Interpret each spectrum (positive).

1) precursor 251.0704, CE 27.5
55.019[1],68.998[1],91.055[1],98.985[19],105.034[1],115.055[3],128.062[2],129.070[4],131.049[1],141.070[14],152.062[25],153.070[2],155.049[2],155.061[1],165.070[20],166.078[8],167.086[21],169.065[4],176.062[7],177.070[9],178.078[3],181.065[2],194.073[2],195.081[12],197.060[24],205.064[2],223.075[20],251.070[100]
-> Ion formula C16H11O3+; adduct and structure open. Estimated probability 1.00.
Peaks: 55.019: C3H3O+; 115.055: C9H7+; 152.062: C12H8+•; 153.070: C12H9+ (loss of C4H2O3); 155.049: C11H7O+ (loss of C5H4O2); 165.070: C13H9+ (loss of C3H2O3); 166.078: C13H10+•; 167.086: C13H11+ (loss of C3O3); 169.065: C12H9O+ (loss of C4H2O2); 176.062: C14H8+•; 177.070: C14H9+ (loss of C2H2O3); 178.078: C14H10+•; 181.065: C13H9O+ (loss of C3H2O2); 195.081: C14H11O+ (loss of C2O2); 197.060: C13H9O2+ (loss of C3H2O); 205.064: C15H9O+ (loss of CH2O2); 223.075: C15H11O2+ (loss of CO); 251.070: precursor

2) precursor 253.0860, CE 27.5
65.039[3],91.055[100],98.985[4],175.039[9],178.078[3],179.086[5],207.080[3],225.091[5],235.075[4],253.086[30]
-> Ion formula C16H13O3+; adduct and structure open. Estimated probability 1.00.
Peaks: 91.055: C7H7+; 175.039: C10H7O3+ (loss of C6H6); 179.086: C14H11+ (loss of C2H2O3); 225.091: C15H13O2+ (loss of CO); 235.075: C16H11O2+ (loss of H2O); 253.086: precursor

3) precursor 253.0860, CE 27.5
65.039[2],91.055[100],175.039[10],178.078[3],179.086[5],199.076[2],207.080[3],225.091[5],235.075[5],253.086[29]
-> Ion formula C16H13O3+; adduct and structure open. Estimated probability 1.00.
Peaks: 91.055: C7H7+; 175.039: C10H7O3+ (loss of C6H6); 179.086: C14H11+ (loss of C2H2O3); 225.091: C15H13O2+ (loss of CO); 235.075: C16H11O2+ (loss of H2O); 253.086: precursor

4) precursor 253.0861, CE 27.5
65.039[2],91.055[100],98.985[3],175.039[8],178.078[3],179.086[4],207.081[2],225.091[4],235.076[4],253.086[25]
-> Ion formula C16H13O3+; adduct and structure open. Estimated probability 1.00.
Peaks: 91.055: C7H7+; 175.039: C10H7O3+ (loss of C6H6); 179.086: C14H11+ (loss of C2H2O3); 225.091: C15H13O2+ (loss of CO); 253.086: precursor

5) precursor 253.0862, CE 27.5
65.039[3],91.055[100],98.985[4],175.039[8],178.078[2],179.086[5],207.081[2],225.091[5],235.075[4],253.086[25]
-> Ion formula C16H13O3+; adduct and structure open. Estimated probability 1.00.
Peaks: 91.055: C7H7+; 175.039: C10H7O3+ (loss of C6H6); 179.086: C14H11+ (loss of C2H2O3); 225.091: C15H13O2+ (loss of CO); 253.086: precursor

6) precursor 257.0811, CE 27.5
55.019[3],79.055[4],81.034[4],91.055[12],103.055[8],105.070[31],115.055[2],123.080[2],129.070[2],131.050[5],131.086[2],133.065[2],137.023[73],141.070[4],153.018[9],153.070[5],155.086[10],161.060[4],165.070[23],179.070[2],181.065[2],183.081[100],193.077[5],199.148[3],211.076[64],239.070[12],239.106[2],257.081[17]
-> C15H13O4+; most likely C15H12O4 as [M+H]+. No structure assigned. Estimated probability 0.93.
Peaks: 91.055: C7H7+; 103.055: C8H7+; 105.070: C8H9+; 131.050: C9H7O+; 137.023: C7H5O3+; 141.070: C11H9+; 153.018: C7H5O4+; 153.070: C12H9+; 155.086: C12H11+; 165.070: C13H9+ (loss of C2H4O4); 183.081: C13H11O+ (loss of C2H2O3); 211.076: C14H11O2+ (loss of CH2O2); 239.070: C15H11O3+ (loss of H2O); 257.081: precursor

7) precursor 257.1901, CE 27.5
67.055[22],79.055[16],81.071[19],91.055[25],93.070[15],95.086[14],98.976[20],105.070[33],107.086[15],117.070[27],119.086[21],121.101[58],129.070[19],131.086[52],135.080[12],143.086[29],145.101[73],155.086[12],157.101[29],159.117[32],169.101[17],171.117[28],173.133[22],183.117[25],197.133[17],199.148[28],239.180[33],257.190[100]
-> Ion formula C18H25O+; adduct and structure open. Class: Prenol lipids. Estimated probability 1.00.
Peaks: 67.055: C5H7+; 79.055: C6H7+; 81.071: C6H9+; 91.055: C7H7+; 93.070: C7H9+; 95.086: C7H11+; 105.070: C8H9+; 107.086: C8H11+; 117.070: C9H9+; 119.086: C9H11+; 121.101: C9H13+; 129.070: C10H9+; 131.086: C10H11+; 135.080: C9H11O+; 143.086: C11H11+; 145.101: C11H13+; 155.086: C12H11+; 157.101: C12H13+; 159.117: C12H15+ (loss of C6H10O); 169.101: C13H13+ (loss of C5H12O); 171.117: C13H15+ (loss of C5H10O); 173.133: C13H17+ (loss of C5H8O); 183.117: C14H15+ (loss of C4H10O); 197.133: C15H17+ (loss of C3H8O); 199.148: C15H19+ (loss of C3H6O); 239.180: C18H23+ (loss of H2O); 257.190: precursor

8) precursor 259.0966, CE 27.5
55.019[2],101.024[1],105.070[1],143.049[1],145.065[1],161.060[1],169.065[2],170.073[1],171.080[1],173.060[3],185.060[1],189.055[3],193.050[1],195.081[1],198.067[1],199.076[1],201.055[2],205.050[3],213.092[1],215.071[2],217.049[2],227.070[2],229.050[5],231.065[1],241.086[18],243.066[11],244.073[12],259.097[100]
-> C15H15O4+; most likely C15H14O4 as [M+H]+. No structure assigned. Class: Benzopyrans. Estimated probability 0.95.
Peaks: 55.019: C3H3O+; 105.070: C8H9+; 145.065: C10H9O+; 169.065: C12H9O+ (loss of C3H6O3); 173.060: C11H9O2+ (loss of C4H6O2); 189.055: C11H9O3+ (loss of C4H6O); 195.081: C14H11O+ (loss of CH2O2 + H2O); 199.076: C13H11O2+ (loss of C2H4O2); 201.055: C12H9O3+ (loss of C3H6O); 205.050: C11H9O4+ (loss of C4H6); 213.092: C14H13O2+ (loss of CH2O2); 215.071: C13H11O3+ (loss of C2H4O); 217.049: C12H9O4+ (loss of C3H6); 227.070: C14H11O3+ (loss of CH4O); 229.050: C13H9O4+ (loss of C2H6); 241.086: C15H13O3+ (loss of H2O); 243.066: C14H11O4+ (loss of CH4); 244.073: C14H12O4+•; 259.097: precursor

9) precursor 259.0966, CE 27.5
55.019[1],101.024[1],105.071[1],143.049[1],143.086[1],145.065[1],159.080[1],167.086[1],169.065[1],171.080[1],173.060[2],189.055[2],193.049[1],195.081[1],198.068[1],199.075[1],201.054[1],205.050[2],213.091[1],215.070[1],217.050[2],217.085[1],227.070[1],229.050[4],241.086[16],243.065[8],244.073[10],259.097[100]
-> C15H15O4+; most likely C15H14O4 as [M+H]+. No structure assigned. Class: Benzopyrans. Estimated probability 0.96.
Peaks: 55.019: C3H3O+; 169.065: C12H9O+ (loss of C3H6O3); 173.060: C11H9O2+ (loss of C4H6O2); 189.055: C11H9O3+ (loss of C4H6O); 195.081: C14H11O+ (loss of CH2O2 + H2O); 199.075: C13H11O2+ (loss of C2H4O2); 201.054: C12H9O3+ (loss of C3H6O); 205.050: C11H9O4+ (loss of C4H6); 213.091: C14H13O2+ (loss of CH2O2); 215.070: C13H11O3+ (loss of C2H4O); 217.050: C12H9O4+ (loss of C3H6); 227.070: C14H11O3+ (loss of CH4O); 229.050: C13H9O4+ (loss of C2H6); 241.086: C15H13O3+ (loss of H2O); 243.065: C14H11O4+ (loss of CH4); 244.073: C14H12O4+•; 259.097: precursor

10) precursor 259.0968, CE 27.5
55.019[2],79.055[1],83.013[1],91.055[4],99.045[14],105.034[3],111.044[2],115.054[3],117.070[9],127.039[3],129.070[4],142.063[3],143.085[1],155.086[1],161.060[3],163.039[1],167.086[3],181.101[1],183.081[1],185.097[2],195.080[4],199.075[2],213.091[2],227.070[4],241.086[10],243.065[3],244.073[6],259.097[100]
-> Ion formula C15H15O4+; adduct and structure open. Estimated probability 0.99.
Peaks: 55.019: C3H3O+; 79.055: C6H7+; 83.013: C4H3O2+; 91.055: C7H7+; 99.045: C5H7O2+; 105.034: C7H5O+; 111.044: C6H7O2+; 115.054: C9H7+; 117.070: C9H9+; 127.039: C6H7O3+; 129.070: C10H9+; 143.085: C11H11+; 155.086: C12H11+; 161.060: C10H9O2+ (loss of C5H6O2); 163.039: C9H7O3+ (loss of C6H8O); 167.086: C13H11+ (loss of C2H4O4); 181.101: C14H13+ (loss of CH2O4); 183.081: C13H11O+ (loss of C2H4O3); 185.097: C13H13O+ (loss of C2H2O3); 195.080: C14H11O+ (loss of CH2O2 + H2O); 199.075: C13H11O2+ (loss of C2H4O2); 213.091: C14H13O2+ (loss of CH2O2); 227.070: C14H11O3+ (loss of CH4O); 241.086: C15H13O3+ (loss of H2O); 243.065: C14H11O4+ (loss of CH4); 244.073: C14H12O4+•; 259.097: precursor

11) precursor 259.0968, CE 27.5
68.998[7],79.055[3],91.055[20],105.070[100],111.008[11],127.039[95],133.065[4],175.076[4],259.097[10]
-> Ion formula C15H15O4+; adduct and structure open. Estimated probability 1.00.
Peaks: 68.998: C3HO2+; 91.055: C7H7+; 105.070: C8H9+; 111.008: C5H3O3+; 127.039: C6H7O3+; 133.065: C9H9O+; 259.097: precursor

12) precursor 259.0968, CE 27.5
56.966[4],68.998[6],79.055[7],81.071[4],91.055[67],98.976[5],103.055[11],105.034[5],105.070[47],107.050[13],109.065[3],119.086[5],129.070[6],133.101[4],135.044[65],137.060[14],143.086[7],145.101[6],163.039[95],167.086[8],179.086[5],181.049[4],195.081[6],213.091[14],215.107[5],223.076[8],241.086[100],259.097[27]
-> C15H15O4+; most likely C15H14O4 as [M+H]+. No structure assigned. Class: Stilbenes. Estimated probability 1.00.
Peaks: 68.998: C3HO2+; 79.055: C6H7+; 91.055: C7H7+; 103.055: C8H7+; 105.034: C7H5O+; 105.070: C8H9+; 107.050: C7H7O+; 119.086: C9H11+; 129.070: C10H9+; 135.044: C8H7O2+; 137.060: C8H9O2+; 143.086: C11H11+; 145.101: C11H13+; 163.039: C9H7O3+ (loss of C6H8O); 167.086: C13H11+ (loss of C2H4O4); 179.086: C14H11+ (loss of CH4O4); 181.049: C9H9O4+ (loss of C6H6); 195.081: C14H11O+ (loss of CH2O2 + H2O); 213.091: C14H13O2+ (loss of CH2O2); 215.107: C14H15O2+ (loss of CO2); 223.076: C15H11O2+ (loss of 2 H2O); 241.086: C15H13O3+ (loss of H2O); 259.097: precursor

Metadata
Study organism: Amorpha fruticosa
Mass spectrometer: Q Exactive
Data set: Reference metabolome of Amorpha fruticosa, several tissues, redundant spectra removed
